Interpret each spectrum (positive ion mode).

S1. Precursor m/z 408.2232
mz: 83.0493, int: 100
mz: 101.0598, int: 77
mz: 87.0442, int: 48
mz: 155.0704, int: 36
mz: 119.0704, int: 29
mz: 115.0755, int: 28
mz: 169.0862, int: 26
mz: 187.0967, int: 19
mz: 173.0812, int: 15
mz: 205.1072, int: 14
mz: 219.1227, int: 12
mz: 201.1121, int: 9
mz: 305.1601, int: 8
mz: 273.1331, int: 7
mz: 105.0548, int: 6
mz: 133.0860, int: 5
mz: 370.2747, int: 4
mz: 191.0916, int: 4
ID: C18H34NO9+; most likely C18H30O9 as [M+NH4]+. No structure assigned. Retention 8.4 min.
Fragment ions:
  83.0493 C5H7O+
  87.0442 C4H7O2+
  101.0598 C5H9O2+
  105.0548 C4H9O3+
  115.0755 C6H11O2+
  119.0704 C5H11O3+
  133.0860 C6H13O3+
  155.0704 C8H11O3+
  169.0862 C9H13O3+
  173.0812 C8H13O4+
  187.0967 C9H15O4+
  201.1121 C10H17O4+
  205.1072 C9H17O5+
  219.1227 C10H19O5+ (C8H15NO4 lost)
  273.1331 C13H21O6+ (C5H13NO3 lost)
  305.1601 C14H25O7+ (C4H9NO2 lost)

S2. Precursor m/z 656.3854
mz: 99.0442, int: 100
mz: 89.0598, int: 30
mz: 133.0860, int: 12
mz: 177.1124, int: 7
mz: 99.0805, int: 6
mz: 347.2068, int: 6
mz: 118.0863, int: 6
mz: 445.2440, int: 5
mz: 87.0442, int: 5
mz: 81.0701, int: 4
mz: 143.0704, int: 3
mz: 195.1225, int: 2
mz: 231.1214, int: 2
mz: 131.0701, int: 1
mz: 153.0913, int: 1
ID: C30H58NO14+; most likely C30H54O14 as [M+NH4]+. No structure assigned. Retention 8.4 min.
Fragment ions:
  81.0701 C6H9+
  87.0442 C4H7O2+
  89.0598 C4H9O2+
  99.0442 C5H7O2+
  99.0805 C6H11O+
  133.0860 C6H13O3+
  177.1124 C8H17O4+
  347.2068 C17H31O7+

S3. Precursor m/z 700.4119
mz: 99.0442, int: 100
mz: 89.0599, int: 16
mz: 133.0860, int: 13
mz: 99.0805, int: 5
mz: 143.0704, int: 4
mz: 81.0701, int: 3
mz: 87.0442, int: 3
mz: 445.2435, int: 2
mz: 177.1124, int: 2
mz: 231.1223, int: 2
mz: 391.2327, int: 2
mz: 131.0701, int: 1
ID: C32H62NO15+; most likely C32H58O15 as [M+NH4]+. No structure assigned. Likely class: Carboxylic acids and derivatives. Retention 8.5 min.
Fragment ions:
  89.0599 C4H9O2+
  99.0442 C5H7O2+
  99.0805 C6H11O+
  133.0860 C6H13O3+

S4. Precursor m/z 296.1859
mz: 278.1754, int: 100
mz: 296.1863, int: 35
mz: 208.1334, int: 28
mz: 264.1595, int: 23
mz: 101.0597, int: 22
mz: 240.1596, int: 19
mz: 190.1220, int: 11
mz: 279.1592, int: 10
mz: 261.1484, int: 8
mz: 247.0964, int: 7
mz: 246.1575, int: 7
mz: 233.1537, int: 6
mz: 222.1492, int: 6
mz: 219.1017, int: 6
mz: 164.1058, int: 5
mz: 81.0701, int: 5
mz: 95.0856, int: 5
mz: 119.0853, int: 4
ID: Ion formula C16H26NO4+; adduct and structure open. Retention 8.7 min.
Fragment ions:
  81.0701 C6H9+
  95.0856 C7H11+
  101.0597 C5H9O2+ (C11H17NO2 lost)
  119.0853 C9H11+ (C7H15NO4 lost)
  190.1220 C12H16NO+ (C4H10O3 lost)
  208.1334 C12H18NO2+ (C4H8O2 lost)
  219.1017 C13H15O3+ (C3H11NO lost)
  222.1492 C13H20NO2+ (C3H6O2 lost)
  233.1537 C15H21O2+ (CH5NO2 lost)
  240.1596 C13H22NO3+ (C3H4O lost)
  261.1484 C16H21O3+ (H2O + NH3 lost)
  264.1595 C15H22NO3+ (CH4O lost)
  278.1754 C16H24NO3+ (H2O lost)
  279.1592 C16H23O4+ (NH3 lost)
  296.1863 precursor

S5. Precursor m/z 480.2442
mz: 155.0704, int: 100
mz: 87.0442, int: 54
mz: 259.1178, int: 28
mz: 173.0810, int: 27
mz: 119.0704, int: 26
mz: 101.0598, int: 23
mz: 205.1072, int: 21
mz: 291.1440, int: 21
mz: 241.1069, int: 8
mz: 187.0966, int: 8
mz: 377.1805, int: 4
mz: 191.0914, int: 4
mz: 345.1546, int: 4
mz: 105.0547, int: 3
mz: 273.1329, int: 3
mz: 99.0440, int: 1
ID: C21H38NO11+; most likely C21H34O11 as [M+NH4]+. No structure assigned. Retention 8.7 min.
Fragment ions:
  87.0442 C4H7O2+
  101.0598 C5H9O2+
  119.0704 C5H11O3+
  155.0704 C8H11O3+
  173.0810 C8H13O4+
  187.0966 C9H15O4+
  191.0914 C8H15O5+
  205.1072 C9H17O5+
  241.1069 C12H17O5+
  259.1178 C12H19O6+
  291.1440 C13H23O7+ (C8H15NO4 lost)
  377.1805 C17H29O9+ (C4H9NO2 lost)
Candidates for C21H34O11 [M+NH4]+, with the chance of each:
  COC(=O)CC(C)OC(=O)CC(C)OC(=O)CC(C)OC(=O)CC(C)OC(=O)CC(C)O (in silico): 18%
  other: 82%

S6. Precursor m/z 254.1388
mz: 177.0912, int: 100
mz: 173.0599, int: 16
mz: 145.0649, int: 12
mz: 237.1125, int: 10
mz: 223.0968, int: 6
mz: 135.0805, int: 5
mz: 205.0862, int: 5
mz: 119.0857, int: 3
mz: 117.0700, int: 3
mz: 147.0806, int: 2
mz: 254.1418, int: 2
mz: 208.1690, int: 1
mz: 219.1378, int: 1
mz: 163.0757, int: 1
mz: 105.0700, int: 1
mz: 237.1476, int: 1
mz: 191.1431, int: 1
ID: Ion formula C13H20NO4+; adduct and structure open. Retention 8.5 min.
Fragment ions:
  135.0805 C9H11O+ (C4H9NO3 lost)
  145.0649 C10H9O+ (C3H11NO3 lost)
  173.0599 C11H9O2+ (C2H11NO2 lost)
  177.0912 C11H13O2+ (C2H7NO2 lost)
  205.0862 C12H13O3+ (CH7NO lost)
  223.0968 C12H15O4+ (CH5N lost)
  237.1125 C13H17O4+ (NH3 lost)
  254.1418 precursor

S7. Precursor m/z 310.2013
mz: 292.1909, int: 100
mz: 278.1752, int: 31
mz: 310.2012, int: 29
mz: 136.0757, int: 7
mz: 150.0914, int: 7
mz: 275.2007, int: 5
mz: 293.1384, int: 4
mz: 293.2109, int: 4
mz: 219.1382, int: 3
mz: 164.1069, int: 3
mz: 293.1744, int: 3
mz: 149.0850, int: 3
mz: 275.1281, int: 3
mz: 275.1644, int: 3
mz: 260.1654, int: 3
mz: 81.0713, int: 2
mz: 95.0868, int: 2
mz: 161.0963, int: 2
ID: Ion formula C17H28NO4+; adduct and structure open. Retention 8.4 min.
Fragment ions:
  136.0757 C8H10NO+ (C9H18O3 lost)
  150.0914 C9H12NO+ (C8H16O3 lost)
  278.1752 C16H24NO3+ (CH4O lost)
  292.1909 C17H26NO3+ (H2O lost)
  310.2012 precursor

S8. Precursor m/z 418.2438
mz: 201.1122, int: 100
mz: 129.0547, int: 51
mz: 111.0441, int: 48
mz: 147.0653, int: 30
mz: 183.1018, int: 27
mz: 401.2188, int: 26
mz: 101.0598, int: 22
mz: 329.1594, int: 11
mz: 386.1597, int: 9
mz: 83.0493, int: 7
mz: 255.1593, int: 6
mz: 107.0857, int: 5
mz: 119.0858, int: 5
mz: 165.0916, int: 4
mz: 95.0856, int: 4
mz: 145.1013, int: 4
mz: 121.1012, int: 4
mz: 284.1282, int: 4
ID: Ion formula C20H36NO8+; adduct and structure open. Retention 8.7 min.
Fragment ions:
  83.0493 C5H7O+
  95.0856 C7H11+
  101.0598 C5H9O2+
  107.0857 C8H11+
  111.0441 C6H7O2+
  119.0858 C9H11+
  129.0547 C6H9O3+
  145.1013 C11H13+
  147.0653 C6H11O4+
  165.0916 C10H13O2+
  183.1018 C10H15O3+
  201.1122 C10H17O4+
  255.1593 C14H23O4+ (C6H13NO4 lost)
  329.1594 C16H25O7+ (C4H11NO lost)

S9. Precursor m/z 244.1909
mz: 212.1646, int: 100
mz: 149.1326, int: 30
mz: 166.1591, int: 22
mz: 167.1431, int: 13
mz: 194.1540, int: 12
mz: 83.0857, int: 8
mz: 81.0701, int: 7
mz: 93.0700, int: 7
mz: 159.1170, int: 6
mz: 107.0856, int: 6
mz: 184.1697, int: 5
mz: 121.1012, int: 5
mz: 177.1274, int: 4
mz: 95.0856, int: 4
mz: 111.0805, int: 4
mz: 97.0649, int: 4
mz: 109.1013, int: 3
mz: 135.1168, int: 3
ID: C13H26NO3+; most likely C13H25NO3 as [M+H]+. No structure assigned. Retention 8.4 min.
Fragment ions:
  81.0701 C6H9+ (C7H17NO3 lost)
  83.0857 C6H11+ (C7H15NO3 lost)
  93.0700 C7H9+ (C6H17NO3 lost)
  107.0856 C8H11+ (C5H15NO3 lost)
  121.1012 C9H13+ (C4H13NO3 lost)
  149.1326 C11H17+ (C2H9NO3 lost)
  159.1170 C12H15+ (CH11NO3 lost)
  166.1591 C11H20N+ (C2H6O3 lost)
  167.1431 C11H19O+ (C2H7NO2 lost)
  177.1274 C12H17O+ (CH9NO2 lost)
  184.1697 C11H22NO+ (C2H4O2 lost)
  194.1540 C12H20NO+ (CH6O2 lost)
  212.1646 C12H22NO2+ (CH4O lost)

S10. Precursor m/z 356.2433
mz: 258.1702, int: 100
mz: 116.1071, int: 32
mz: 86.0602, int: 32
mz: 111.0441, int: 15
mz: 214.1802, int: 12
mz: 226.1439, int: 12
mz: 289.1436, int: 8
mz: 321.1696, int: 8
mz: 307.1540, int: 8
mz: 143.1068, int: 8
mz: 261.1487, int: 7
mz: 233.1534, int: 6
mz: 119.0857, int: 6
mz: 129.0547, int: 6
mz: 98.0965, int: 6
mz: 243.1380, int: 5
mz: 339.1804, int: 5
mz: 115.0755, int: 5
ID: Ion formula C19H34NO5+; adduct and structure open. Retention 8.6 min.
Fragment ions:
  111.0441 C6H7O2+
  115.0755 C6H11O2+
  119.0857 C9H11+
  129.0547 C6H9O3+
  143.1068 C8H15O2+
  214.1802 C12H24NO2+ (C7H10O3 lost)
  226.1439 C12H20NO3+ (C7H14O2 lost)
  243.1380 C16H19O2+ (C3H15NO3 lost)
  258.1702 C13H24NO4+ (C6H10O lost)
  261.1487 C16H21O3+ (C3H13NO2 lost)

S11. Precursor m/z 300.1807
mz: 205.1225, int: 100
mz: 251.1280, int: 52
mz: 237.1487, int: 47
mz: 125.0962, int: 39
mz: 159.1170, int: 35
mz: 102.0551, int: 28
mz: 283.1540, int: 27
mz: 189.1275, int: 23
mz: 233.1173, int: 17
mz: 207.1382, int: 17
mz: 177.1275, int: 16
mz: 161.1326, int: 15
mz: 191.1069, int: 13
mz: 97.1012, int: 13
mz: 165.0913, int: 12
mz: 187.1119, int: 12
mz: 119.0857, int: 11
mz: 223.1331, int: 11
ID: Ion formula C15H26NO5+; adduct and structure open. Retention 8.3 min.
Fragment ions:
  97.1012 C7H13+
  119.0857 C9H11+ (C6H15NO5 lost)
  125.0962 C8H13O+ (C7H13NO4 lost)
  159.1170 C12H15+ (C3H11NO5 lost)
  161.1326 C12H17+ (C3H9NO5 lost)
  165.0913 C10H13O2+ (C5H13NO3 lost)
  177.1275 C12H17O+ (C3H9NO4 lost)
  187.1119 C13H15O+ (C2H11NO4 lost)
  189.1275 C13H17O+ (C2H9NO4 lost)
  191.1069 C12H15O2+ (C3H11NO3 lost)
  205.1225 C13H17O2+ (C2H9NO3 lost)
  207.1382 C13H19O2+ (C2H7NO3 lost)
  223.1331 C13H19O3+ (C2H7NO2 lost)
  233.1173 C14H17O3+ (CH9NO2 lost)
  237.1487 C14H21O3+ (CH5NO2 lost)
  251.1280 C14H19O4+ (CH7NO lost)
  283.1540 C15H23O5+ (NH3 lost)

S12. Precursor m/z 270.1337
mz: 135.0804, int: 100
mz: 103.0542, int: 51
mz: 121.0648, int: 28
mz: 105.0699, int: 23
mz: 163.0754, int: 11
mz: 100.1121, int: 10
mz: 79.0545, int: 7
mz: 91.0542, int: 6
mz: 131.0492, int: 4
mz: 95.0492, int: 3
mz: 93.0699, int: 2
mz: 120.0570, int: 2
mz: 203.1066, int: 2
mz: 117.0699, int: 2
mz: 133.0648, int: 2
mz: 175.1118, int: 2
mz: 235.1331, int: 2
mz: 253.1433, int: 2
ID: Ion formula C13H20NO5+; adduct and structure open. Retention 8.4 min.
Fragment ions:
  79.0545 C6H7+ (C7H13NO5 lost)
  91.0542 C7H7+ (C6H13NO5 lost)
  100.1121 C6H14N+ (C7H6O5 lost)
  103.0542 C8H7+ (C5H13NO5 lost)
  105.0699 C8H9+ (C5H11NO5 lost)
  121.0648 C8H9O+ (C5H11NO4 lost)
  135.0804 C9H11O+ (C4H9NO4 lost)
  163.0754 C10H11O2+ (C3H9NO3 lost)

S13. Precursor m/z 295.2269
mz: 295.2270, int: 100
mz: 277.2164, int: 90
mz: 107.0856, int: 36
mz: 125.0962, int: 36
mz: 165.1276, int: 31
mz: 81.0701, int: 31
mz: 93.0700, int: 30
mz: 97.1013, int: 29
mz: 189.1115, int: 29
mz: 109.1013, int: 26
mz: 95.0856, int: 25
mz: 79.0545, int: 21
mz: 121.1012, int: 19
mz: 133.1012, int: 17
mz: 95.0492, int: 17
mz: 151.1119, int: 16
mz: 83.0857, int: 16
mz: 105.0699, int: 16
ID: Ion formula C18H31O3+; adduct and structure open. Retention 8.3 min.
Fragment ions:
  79.0545 C6H7+
  81.0701 C6H9+
  83.0857 C6H11+
  93.0700 C7H9+
  95.0492 C6H7O+
  95.0856 C7H11+
  97.1013 C7H13+ (C11H18O3 lost)
  105.0699 C8H9+ (C10H22O3 lost)
  107.0856 C8H11+ (C10H20O3 lost)
  109.1013 C8H13+ (C10H18O3 lost)
  121.1012 C9H13+ (C9H18O3 lost)
  125.0962 C8H13O+ (C10H18O2 lost)
  133.1012 C10H13+ (C8H18O3 lost)
  151.1119 C10H15O+ (C8H16O2 lost)
  165.1276 C11H17O+ (C7H14O2 lost)
  277.2164 C18H29O2+ (H2O lost)
  295.2270 precursor

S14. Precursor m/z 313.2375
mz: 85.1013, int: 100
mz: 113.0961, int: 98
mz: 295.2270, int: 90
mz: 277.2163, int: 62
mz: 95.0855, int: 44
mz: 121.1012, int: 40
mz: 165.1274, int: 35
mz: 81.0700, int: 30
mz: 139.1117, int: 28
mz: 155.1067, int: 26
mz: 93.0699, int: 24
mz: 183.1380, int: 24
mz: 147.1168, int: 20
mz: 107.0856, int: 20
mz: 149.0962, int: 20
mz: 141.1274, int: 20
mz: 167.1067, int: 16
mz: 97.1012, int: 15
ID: Ion formula C18H33O4+; adduct and structure open. Retention 8.3 min.
Fragment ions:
  81.0700 C6H9+
  85.1013 C6H13+
  93.0699 C7H9+
  95.0855 C7H11+
  97.1012 C7H13+
  107.0856 C8H11+
  113.0961 C7H13O+
  121.1012 C9H13+ (C9H20O4 lost)
  139.1117 C9H15O+ (C9H18O3 lost)
  141.1274 C9H17O+ (C9H16O3 lost)
  147.1168 C11H15+ (C7H18O4 lost)
  149.0962 C10H13O+ (C8H20O3 lost)
  155.1067 C9H15O2+ (C9H18O2 lost)
  165.1274 C11H17O+ (C7H16O3 lost)
  167.1067 C10H15O2+ (C8H18O2 lost)
  183.1380 C11H19O2+ (C7H14O2 lost)
  277.2163 C18H29O2+ (2 H2O lost)
  295.2270 C18H31O3+ (H2O lost)
Candidates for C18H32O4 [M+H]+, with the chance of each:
  10,12-dioxooctadecanoic acid, CCCCCCC(=O)CC(=O)CCCCCCCCC(=O)O: 13%
  other: 87%

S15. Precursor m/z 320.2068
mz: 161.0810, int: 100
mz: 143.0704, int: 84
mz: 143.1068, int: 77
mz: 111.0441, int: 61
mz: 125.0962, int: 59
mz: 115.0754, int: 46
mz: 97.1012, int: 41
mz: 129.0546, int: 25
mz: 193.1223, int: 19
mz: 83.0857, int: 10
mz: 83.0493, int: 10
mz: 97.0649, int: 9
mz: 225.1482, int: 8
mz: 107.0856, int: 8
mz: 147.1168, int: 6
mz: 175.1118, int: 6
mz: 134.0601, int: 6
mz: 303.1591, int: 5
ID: C15H30NO6+; most likely C15H26O6 as [M+NH4]+. No structure assigned. Retention 8.7 min.
Fragment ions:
  83.0493 C5H7O+
  83.0857 C6H11+
  97.0649 C6H9O+
  97.1012 C7H13+
  107.0856 C8H11+
  111.0441 C6H7O2+
  115.0754 C6H11O2+
  125.0962 C8H13O+ (C7H17NO5 lost)
  129.0546 C6H9O3+ (C9H21NO3 lost)
  143.0704 C7H11O3+ (C8H19NO3 lost)
  143.1068 C8H15O2+ (C7H15NO4 lost)
  147.1168 C11H15+ (C4H15NO6 lost)
  161.0810 C7H13O4+ (C8H17NO2 lost)
  175.1118 C12H15O+ (C3H15NO5 lost)
  193.1223 C12H17O2+ (C3H13NO4 lost)
  225.1482 C13H21O3+ (C2H9NO3 lost)

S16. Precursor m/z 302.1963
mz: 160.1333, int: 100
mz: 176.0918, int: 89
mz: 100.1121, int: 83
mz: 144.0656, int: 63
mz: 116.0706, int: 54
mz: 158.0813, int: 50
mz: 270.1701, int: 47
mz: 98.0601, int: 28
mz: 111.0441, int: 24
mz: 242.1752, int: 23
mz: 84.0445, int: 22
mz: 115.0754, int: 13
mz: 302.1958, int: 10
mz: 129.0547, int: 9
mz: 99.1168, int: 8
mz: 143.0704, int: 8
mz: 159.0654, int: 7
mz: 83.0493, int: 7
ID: Ion formula C15H28NO5+; adduct and structure open. Retention 8.6 min.
Fragment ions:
  83.0493 C5H7O+
  84.0445 C4H6NO+
  98.0601 C5H8NO+
  99.1168 C7H15+
  100.1121 C6H14N+
  111.0441 C6H7O2+ (C9H21NO3 lost)
  115.0754 C6H11O2+ (C9H17NO3 lost)
  116.0706 C5H10NO2+ (C10H18O3 lost)
  129.0547 C6H9O3+ (C9H19NO2 lost)
  143.0704 C7H11O3+ (C8H17NO2 lost)
  144.0656 C6H10NO3+ (C9H18O2 lost)
  158.0813 C7H12NO3+ (C8H16O2 lost)
  159.0654 C7H11O4+ (C8H17NO lost)
  160.1333 C8H18NO2+ (C7H10O3 lost)
  176.0918 C7H14NO4+ (C8H14O lost)
  242.1752 C13H24NO3+ (C2H4O2 lost)
  270.1701 C14H24NO4+ (CH4O lost)
  302.1958 precursor

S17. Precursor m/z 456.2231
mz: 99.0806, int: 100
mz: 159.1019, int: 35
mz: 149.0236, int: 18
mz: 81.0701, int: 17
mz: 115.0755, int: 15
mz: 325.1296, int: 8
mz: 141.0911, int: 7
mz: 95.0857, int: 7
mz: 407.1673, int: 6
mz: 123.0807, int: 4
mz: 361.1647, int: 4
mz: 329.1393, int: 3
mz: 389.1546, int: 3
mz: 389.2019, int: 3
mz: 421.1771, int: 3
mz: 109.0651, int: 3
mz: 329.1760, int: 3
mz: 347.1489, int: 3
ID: C22H34NO9+; most likely C22H30O9 as [M+NH4]+. No structure assigned. Retention 8.6 min.
Fragment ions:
  81.0701 C6H9+
  95.0857 C7H11+
  99.0806 C6H11O+
  115.0755 C6H11O2+
  123.0807 C8H11O+
  141.0911 C8H13O2+
  149.0236 C8H5O3+
  159.1019 C8H15O3+
  361.1647 C20H25O6+ (C2H9NO3 lost)

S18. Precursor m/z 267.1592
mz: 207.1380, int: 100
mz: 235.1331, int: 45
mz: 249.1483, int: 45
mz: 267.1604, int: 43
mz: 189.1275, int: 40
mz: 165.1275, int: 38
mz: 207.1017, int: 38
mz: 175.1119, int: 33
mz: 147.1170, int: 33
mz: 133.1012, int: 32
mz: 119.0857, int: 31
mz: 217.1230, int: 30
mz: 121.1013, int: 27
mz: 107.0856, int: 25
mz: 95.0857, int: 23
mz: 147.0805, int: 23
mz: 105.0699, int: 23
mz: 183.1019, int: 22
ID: Ion formula C15H23O4+; adduct and structure open. Retention 8.7 min.
Fragment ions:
  95.0857 C7H11+ (C8H12O4 lost)
  105.0699 C8H9+ (C7H14O4 lost)
  107.0856 C8H11+ (C7H12O4 lost)
  119.0857 C9H11+ (C6H12O4 lost)
  121.1013 C9H13+ (C6H10O4 lost)
  133.1012 C10H13+ (C5H10O4 lost)
  147.0805 C10H11O+ (C5H12O3 lost)
  147.1170 C11H15+ (C4H8O4 lost)
  165.1275 C11H17O+ (C4H6O3 lost)
  175.1119 C12H15O+ (C3H8O3 lost)
  183.1019 C10H15O3+ (C5H8O lost)
  189.1275 C13H17O+ (C2H6O3 lost)
  207.1017 C12H15O3+ (C3H8O lost)
  207.1380 C13H19O2+ (C2H4O2 lost)
  217.1230 C14H17O2+ (CH6O2 lost)
  235.1331 C14H19O3+ (CH4O lost)
  249.1483 C15H21O3+ (H2O lost)
  267.1604 precursor

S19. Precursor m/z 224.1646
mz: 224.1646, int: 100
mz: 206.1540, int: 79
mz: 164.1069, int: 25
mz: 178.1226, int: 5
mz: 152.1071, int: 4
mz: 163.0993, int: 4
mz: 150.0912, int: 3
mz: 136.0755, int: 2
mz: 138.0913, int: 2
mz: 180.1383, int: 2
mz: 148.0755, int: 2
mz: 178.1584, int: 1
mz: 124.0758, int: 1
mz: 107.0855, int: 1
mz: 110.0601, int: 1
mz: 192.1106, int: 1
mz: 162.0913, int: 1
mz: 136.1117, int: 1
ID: C13H22NO2+; most likely C13H21NO2 as [M+H]+. No structure assigned. Retention 8.3 min.
Fragment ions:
  152.1071 C9H14NO+ (C4H8O lost)
  164.1069 C10H14NO+ (C3H8O lost)
  178.1226 C11H16NO+ (C2H6O lost)
  206.1540 C13H20NO+ (H2O lost)
  224.1646 precursor

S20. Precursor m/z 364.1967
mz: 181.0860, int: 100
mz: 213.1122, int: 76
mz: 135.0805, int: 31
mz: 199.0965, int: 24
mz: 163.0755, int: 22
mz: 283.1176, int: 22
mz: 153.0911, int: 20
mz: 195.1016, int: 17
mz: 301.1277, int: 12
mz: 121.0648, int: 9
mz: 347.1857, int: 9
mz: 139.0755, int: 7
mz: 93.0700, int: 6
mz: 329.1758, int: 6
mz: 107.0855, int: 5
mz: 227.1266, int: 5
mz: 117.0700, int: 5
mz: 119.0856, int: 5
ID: C16H30NO8+; most likely C16H26O8 as [M+NH4]+. No structure assigned. Retention 8.4 min.
Fragment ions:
  93.0700 C7H9+
  107.0855 C8H11+
  117.0700 C9H9+
  119.0856 C9H11+
  121.0648 C8H9O+
  135.0805 C9H11O+
  139.0755 C8H11O2+
  153.0911 C9H13O2+
  163.0755 C10H11O2+
  181.0860 C10H13O3+ (C6H17NO5 lost)
  195.1016 C11H15O3+ (C5H15NO5 lost)
  199.0965 C10H15O4+ (C6H15NO4 lost)
  213.1122 C11H17O4+ (C5H13NO4 lost)
  283.1176 C14H19O6+ (C2H11NO2 lost)
  301.1277 C14H21O7+ (C2H9NO lost)

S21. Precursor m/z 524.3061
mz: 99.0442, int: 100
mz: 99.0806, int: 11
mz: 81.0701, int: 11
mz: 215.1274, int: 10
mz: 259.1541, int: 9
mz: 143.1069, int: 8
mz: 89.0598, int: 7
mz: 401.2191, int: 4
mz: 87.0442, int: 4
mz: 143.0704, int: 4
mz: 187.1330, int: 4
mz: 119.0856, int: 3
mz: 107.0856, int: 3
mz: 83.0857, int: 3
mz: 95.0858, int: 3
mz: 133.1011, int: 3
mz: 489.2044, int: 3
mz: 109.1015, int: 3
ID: C24H46NO11+; most likely C24H42O11 as [M+NH4]+. No structure assigned. Retention 8.3 min.
Fragment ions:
  81.0701 C6H9+
  87.0442 C4H7O2+
  89.0598 C4H9O2+
  99.0442 C5H7O2+
  99.0806 C6H11O+
  143.1069 C8H15O2+
  215.1274 C11H19O4+
  259.1541 C13H23O5+

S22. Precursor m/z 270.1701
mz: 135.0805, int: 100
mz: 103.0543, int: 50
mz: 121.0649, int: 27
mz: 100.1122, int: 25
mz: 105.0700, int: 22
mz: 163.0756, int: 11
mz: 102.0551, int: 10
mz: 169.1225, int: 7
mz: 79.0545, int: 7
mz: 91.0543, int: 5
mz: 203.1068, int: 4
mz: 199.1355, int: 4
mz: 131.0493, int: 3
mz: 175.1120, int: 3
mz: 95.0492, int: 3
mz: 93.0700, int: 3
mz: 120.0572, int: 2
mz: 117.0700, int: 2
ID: Ion formula C14H24NO4+; adduct and structure open. Retention 8.5 min.
Fragment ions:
  79.0545 C6H7+ (C8H17NO4 lost)
  91.0543 C7H7+ (C7H17NO4 lost)
  100.1122 C6H14N+ (C8H10O4 lost)
  102.0551 C4H8NO2+ (C10H16O2 lost)
  103.0543 C8H7+ (C6H17NO4 lost)
  105.0700 C8H9+ (C6H15NO4 lost)
  121.0649 C8H9O+ (C6H15NO3 lost)
  135.0805 C9H11O+ (C5H13NO3 lost)
  169.1225 C10H17O2+ (C4H7NO2 lost)

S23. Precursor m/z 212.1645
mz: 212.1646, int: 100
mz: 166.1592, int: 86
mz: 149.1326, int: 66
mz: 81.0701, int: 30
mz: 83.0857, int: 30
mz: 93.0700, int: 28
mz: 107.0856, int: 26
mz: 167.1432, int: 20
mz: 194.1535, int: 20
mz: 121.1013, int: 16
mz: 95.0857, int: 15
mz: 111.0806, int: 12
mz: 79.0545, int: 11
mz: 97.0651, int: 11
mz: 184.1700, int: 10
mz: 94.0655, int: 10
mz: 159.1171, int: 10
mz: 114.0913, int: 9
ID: Ion formula C12H22NO2+; adduct and structure open. Retention 8.4 min.
Fragment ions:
  79.0545 C6H7+ (C6H15NO2 lost)
  81.0701 C6H9+ (C6H13NO2 lost)
  83.0857 C6H11+ (C6H11NO2 lost)
  93.0700 C7H9+ (C5H13NO2 lost)
  94.0655 C6H8N+ (C6H14O2 lost)
  95.0857 C7H11+ (C5H11NO2 lost)
  97.0651 C6H9O+ (C6H13NO lost)
  107.0856 C8H11+ (C4H11NO2 lost)
  111.0806 C7H11O+ (C5H11NO lost)
  114.0913 C6H12NO+ (C6H10O lost)
  121.1013 C9H13+ (C3H9NO2 lost)
  149.1326 C11H17+ (CH5NO2 lost)
  159.1171 C12H15+ (2 H2O + NH3 lost)
  166.1592 C11H20N+ (CH2O2 lost)
  167.1432 C11H19O+ (CH3NO lost)
  184.1700 C11H22NO+ (CO lost)
  194.1535 C12H20NO+ (H2O lost)
  212.1646 precursor

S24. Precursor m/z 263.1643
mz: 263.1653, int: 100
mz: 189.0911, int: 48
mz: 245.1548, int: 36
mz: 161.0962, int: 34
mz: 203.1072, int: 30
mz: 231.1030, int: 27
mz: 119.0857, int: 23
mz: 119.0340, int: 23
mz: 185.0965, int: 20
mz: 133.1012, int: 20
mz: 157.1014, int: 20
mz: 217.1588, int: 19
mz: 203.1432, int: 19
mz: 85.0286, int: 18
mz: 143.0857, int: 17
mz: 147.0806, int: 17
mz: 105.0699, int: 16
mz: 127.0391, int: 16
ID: Ion formula C16H23O3+; adduct and structure open. Retention 8.4 min.
Fragment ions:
  85.0286 C4H5O2+ (C12H18O lost)
  105.0699 C8H9+ (C8H14O3 lost)
  119.0857 C9H11+ (C7H12O3 lost)
  127.0391 C6H7O3+ (C10H16 lost)
  133.1012 C10H13+ (C6H10O3 lost)
  143.0857 C11H11+ (C5H12O3 lost)
  147.0806 C10H11O+ (C6H12O2 lost)
  157.1014 C12H13+ (C4H10O3 lost)
  161.0962 C11H13O+ (C5H10O2 lost)
  185.0965 C13H13O+ (C3H10O2 lost)
  189.0911 C12H13O2+ (C4H10O lost)
  203.1072 C13H15O2+ (C3H8O lost)
  203.1432 C14H19O+ (C2H4O2 lost)
  217.1588 C15H21O+ (CH2O2 lost)
  245.1548 C16H21O2+ (H2O lost)
  263.1653 precursor

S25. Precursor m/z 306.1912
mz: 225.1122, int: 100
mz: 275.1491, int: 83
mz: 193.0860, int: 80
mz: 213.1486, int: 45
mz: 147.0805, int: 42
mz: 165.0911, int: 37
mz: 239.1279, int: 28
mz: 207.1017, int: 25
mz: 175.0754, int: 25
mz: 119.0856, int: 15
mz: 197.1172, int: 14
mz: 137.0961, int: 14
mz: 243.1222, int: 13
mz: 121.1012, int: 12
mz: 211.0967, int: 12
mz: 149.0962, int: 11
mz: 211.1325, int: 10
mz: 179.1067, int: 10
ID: Ion formula C14H28NO6+; adduct and structure open. Likely class: Fatty Acyls. Retention 8.7 min.
Fragment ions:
  119.0856 C9H11+ (C5H17NO6 lost)
  121.1012 C9H13+ (C5H15NO6 lost)
  137.0961 C9H13O+ (C5H15NO5 lost)
  147.0805 C10H11O+ (C4H17NO5 lost)
  149.0962 C10H13O+ (C4H15NO5 lost)
  165.0911 C10H13O2+ (C4H15NO4 lost)
  175.0754 C11H11O2+ (C3H17NO4 lost)
  179.1067 C11H15O2+ (C3H13NO4 lost)
  193.0860 C11H13O3+ (C3H15NO3 lost)
  197.1172 C11H17O3+ (C3H11NO3 lost)
  207.1017 C12H15O3+ (C2H13NO3 lost)
  211.0967 C11H15O4+ (C3H13NO2 lost)
  211.1325 C12H19O3+ (C2H9NO3 lost)
  213.1486 C12H21O3+ (C2H7NO3 lost)
  225.1122 C12H17O4+ (C2H11NO2 lost)
  239.1279 C13H19O4+ (CH9NO2 lost)
  243.1222 C12H19O5+ (C2H9NO lost)
  275.1491 C13H23O6+ (CH5N lost)

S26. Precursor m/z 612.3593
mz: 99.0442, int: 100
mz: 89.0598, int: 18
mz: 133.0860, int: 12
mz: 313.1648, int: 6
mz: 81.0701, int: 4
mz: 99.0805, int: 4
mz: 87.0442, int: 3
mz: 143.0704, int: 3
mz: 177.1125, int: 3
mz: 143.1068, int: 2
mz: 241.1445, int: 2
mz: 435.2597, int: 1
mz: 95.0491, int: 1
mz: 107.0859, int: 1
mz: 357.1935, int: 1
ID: C28H54NO13+; most likely C28H50O13 as [M+NH4]+. No structure assigned. Likely class: Carboxylic acids and derivatives. Retention 8.6 min.
Fragment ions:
  81.0701 C6H9+
  89.0598 C4H9O2+
  99.0442 C5H7O2+
  133.0860 C6H13O3+
  313.1648 C16H25O6+

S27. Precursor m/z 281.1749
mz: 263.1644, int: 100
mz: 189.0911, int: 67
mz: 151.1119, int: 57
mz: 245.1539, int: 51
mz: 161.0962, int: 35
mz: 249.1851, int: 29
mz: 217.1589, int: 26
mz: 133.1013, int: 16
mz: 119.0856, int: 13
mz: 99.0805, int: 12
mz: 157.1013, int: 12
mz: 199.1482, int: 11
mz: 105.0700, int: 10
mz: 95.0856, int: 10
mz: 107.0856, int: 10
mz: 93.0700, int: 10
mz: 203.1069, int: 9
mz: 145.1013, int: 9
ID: Ion formula C16H25O4+; adduct and structure open. Retention 8.4 min.
Fragment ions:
  93.0700 C7H9+ (C9H16O4 lost)
  95.0856 C7H11+ (C9H14O4 lost)
  99.0805 C6H11O+ (C10H14O3 lost)
  105.0700 C8H9+ (C8H16O4 lost)
  107.0856 C8H11+ (C8H14O4 lost)
  119.0856 C9H11+ (C7H14O4 lost)
  133.1013 C10H13+ (C6H12O4 lost)
  145.1013 C11H13+ (C5H12O4 lost)
  151.1119 C10H15O+ (C6H10O3 lost)
  161.0962 C11H13O+ (C5H12O3 lost)
  199.1482 C15H19+ (CH6O4 lost)
  203.1069 C13H15O2+ (C3H10O2 lost)
  217.1589 C15H21O+ (CH2O2 + H2O lost)
  245.1539 C16H21O2+ (2 H2O lost)
  263.1644 C16H23O3+ (H2O lost)

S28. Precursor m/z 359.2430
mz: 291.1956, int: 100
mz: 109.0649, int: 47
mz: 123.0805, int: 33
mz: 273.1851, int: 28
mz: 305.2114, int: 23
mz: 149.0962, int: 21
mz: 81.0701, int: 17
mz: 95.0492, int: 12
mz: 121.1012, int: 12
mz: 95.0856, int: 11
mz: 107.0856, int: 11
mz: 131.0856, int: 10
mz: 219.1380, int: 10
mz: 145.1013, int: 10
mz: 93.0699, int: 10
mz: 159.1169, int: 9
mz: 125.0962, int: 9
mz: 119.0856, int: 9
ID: C19H35O6+; most likely C19H34O6 as [M+H]+. No structure assigned. Retention 8.7 min.
Fragment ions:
  81.0701 C6H9+
  93.0699 C7H9+
  95.0492 C6H7O+
  95.0856 C7H11+
  107.0856 C8H11+
  109.0649 C7H9O+
  119.0856 C9H11+
  121.1012 C9H13+
  123.0805 C8H11O+
  125.0962 C8H13O+
  131.0856 C10H11+
  145.1013 C11H13+
  149.0962 C10H13O+
  159.1169 C12H15+
  273.1851 C18H25O2+ (CH10O4 lost)
  291.1956 C18H27O3+ (CH8O3 lost)
  305.2114 C19H29O3+ (3 H2O lost)

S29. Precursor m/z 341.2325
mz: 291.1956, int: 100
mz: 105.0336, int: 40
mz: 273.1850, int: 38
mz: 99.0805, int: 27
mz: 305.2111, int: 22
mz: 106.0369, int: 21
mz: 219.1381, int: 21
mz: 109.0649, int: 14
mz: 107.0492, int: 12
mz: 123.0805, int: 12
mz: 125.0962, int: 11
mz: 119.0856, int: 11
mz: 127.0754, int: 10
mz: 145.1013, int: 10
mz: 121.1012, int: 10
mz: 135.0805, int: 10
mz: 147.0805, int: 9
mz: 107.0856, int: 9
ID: C19H33O5+; most likely C19H32O5 as [M+H]+. No structure assigned. Retention 8.4 min.
Fragment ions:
  99.0805 C6H11O+
  105.0336 C7H5O+
  107.0492 C7H7O+
  107.0856 C8H11+
  109.0649 C7H9O+
  119.0856 C9H11+
  121.1012 C9H13+
  123.0805 C8H11O+
  125.0962 C8H13O+
  127.0754 C7H11O2+
  135.0805 C9H11O+
  145.1013 C11H13+ (C8H20O5 lost)
  147.0805 C10H11O+ (C9H22O4 lost)
  273.1850 C18H25O2+ (CH8O3 lost)
  291.1956 C18H27O3+ (CH6O2 lost)
  305.2111 C19H29O3+ (2 H2O lost)

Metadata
Source given for the study: environmental samples
Mass spectrometer: Q Exactive
Study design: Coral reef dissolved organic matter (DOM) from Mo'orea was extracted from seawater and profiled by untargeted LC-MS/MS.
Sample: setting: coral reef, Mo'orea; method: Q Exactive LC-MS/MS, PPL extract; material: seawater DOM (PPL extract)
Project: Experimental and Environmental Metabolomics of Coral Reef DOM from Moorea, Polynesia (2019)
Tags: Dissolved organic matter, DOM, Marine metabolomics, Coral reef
